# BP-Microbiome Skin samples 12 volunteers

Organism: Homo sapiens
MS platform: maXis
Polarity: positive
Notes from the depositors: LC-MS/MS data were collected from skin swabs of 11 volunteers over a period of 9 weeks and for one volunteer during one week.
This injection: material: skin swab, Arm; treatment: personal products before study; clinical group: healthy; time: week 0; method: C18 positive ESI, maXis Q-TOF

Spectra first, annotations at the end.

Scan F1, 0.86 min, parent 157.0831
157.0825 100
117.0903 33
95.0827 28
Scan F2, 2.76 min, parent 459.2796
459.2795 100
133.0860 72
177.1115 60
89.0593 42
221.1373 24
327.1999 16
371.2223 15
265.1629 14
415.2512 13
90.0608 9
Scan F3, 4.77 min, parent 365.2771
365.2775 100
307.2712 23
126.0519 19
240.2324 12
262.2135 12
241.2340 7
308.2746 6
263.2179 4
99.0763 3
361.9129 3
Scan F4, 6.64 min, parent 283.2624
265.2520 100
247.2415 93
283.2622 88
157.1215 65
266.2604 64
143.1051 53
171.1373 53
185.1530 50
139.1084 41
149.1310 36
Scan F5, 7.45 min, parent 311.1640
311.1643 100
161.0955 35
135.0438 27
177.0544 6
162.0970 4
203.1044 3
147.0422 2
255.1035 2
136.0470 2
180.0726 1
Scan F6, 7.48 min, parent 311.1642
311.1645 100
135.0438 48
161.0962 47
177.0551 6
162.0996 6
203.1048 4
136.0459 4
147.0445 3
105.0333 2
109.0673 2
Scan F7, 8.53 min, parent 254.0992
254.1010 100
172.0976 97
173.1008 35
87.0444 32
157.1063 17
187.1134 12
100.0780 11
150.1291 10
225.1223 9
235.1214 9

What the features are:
F1 (157.0831): Composition C6H14NaO3+; not identified further. This ion alone may not settle the call. Confidence 0.91.
Peaks:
- 117.0903 C6H13O2+ (loss of HNaO)
- 157.0825 C6H14NaO3+ (precursor)
F2 (459.2796): [M+H]+ of C20H42O11. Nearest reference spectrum decaethylene glycol, OCCOCCOCCOCCOCCOCCOCCOCCOCCOCCO; the fit is partial, so an isomer is as likely.
Peaks:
- 89.0593 C4H9O2+
- 133.0860 C6H13O3+
- 177.1115 C8H17O4+
- 221.1373 C10H21O5+
- 265.1629 C12H25O6+ (loss of C8H18O5)
- 327.1999 C14H31O8+ (loss of C6H12O3)
- 415.2512 C18H39O10+ (loss of C2H4O)
- 459.2795 C20H43O11+ (precursor)
F3 (365.2771): Lauramidopropyl betaine, CCCCCCCCCCCC(=O)NCCC[N+](C)(C)CC(=O)[O-] or a close isomer (C19H38N2O3, [M+Na]+). Confidence 1.00.
Peaks:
- 126.0519 C4H9NNaO2+
- 240.2324 C15H30NO+ (loss of C4H8NNaO2)
- 262.2135 C15H29NNaO+ (loss of C4H9NO2)
- 365.2775 C19H38N2NaO3+ (precursor)
Chance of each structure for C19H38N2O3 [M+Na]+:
- Lauramidopropyl betaine, CCCCCCCCCCCC(=O)NCCC[N+](C)(C)CC(=O)[O-] 100%
- other 0%
F4 (283.2624): Composition C18H35O2+; not identified further. Likely class: Fatty Acyls.
Peaks:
- 143.1051 C8H15O2+ (loss of C10H20)
- 149.1310 C11H17+ (loss of C7H18O2)
- 157.1215 C9H17O2+ (loss of C9H18)
- 171.1373 C10H19O2+ (loss of C8H16)
- 185.1530 C11H21O2+ (loss of C7H14)
- 247.2415 C18H31+ (loss of 2 H2O)
- 265.2520 C18H33O+ (loss of H2O)
- 283.2622 C18H35O2+ (precursor)
F5 (311.1640): Avobenzone, COc1ccc(C(=O)CC(=O)c2ccc(C(C)(C)C)cc2)cc1; C20H22O3, [M+H]+. No standard was run. Likely class: Linear 1,3-diarylpropanoids.
Peaks:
- 135.0438 C8H7O2+ methylenedioxybenzyl or methoxybenzoyl
- 161.0955 C11H13O+ (piece *C(=O)c1ccc(C(C)(C)C)cc1)
- 177.0544 C10H9O3+ (piece *C(=O)CC(=O)c1ccc(OC)cc1)
- 255.1035 C16H15O3+ (piece *c1ccc(C(=O)CC(=O)c2ccc(OC)cc2)cc1)
- 311.1643 C20H23O3+ (precursor)
Chance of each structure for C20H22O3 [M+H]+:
- Avobenzone, COc1ccc(C(=O)CC(=O)c2ccc(C(C)(C)C)cc2)cc1 95%
- other 5%
F6 (311.1642): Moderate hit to Avobenzone, COc1ccc(C(=O)CC(=O)c2ccc(C(C)(C)C)cc2)cc1; C20H22O3 as [M+H]+. The formula is firmer than the structure. Compound class: Phenylpropanoids and polyketides / Linear 1,3-diarylpropanoids.
Peaks:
- 105.0333 C7H5O+
- 135.0438 C8H7O2+ (loss of C12H16O)
- 147.0445 C9H7O2+ (loss of C11H16O)
- 161.0962 C11H13O+ (loss of C9H10O2)
- 177.0551 C10H9O3+ (loss of C10H14)
- 203.1048 C13H15O2+ (loss of C7H8O)
- 311.1645 C20H23O3+ (precursor)
F7 (254.0992): Ion C10H17NNaO5+, likely [M+Na]+ of C10H17NO5; structure open. Likely class: Carboxylic acids and derivatives. This ion alone may not settle the call.
Peaks:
- 87.0444 C4H7O2+ (loss of C6H10NNaO3)
- 172.0976 C8H14NO3+ (loss of C2H3NaO2)
- 254.1010 C10H17NNaO5+ (precursor)
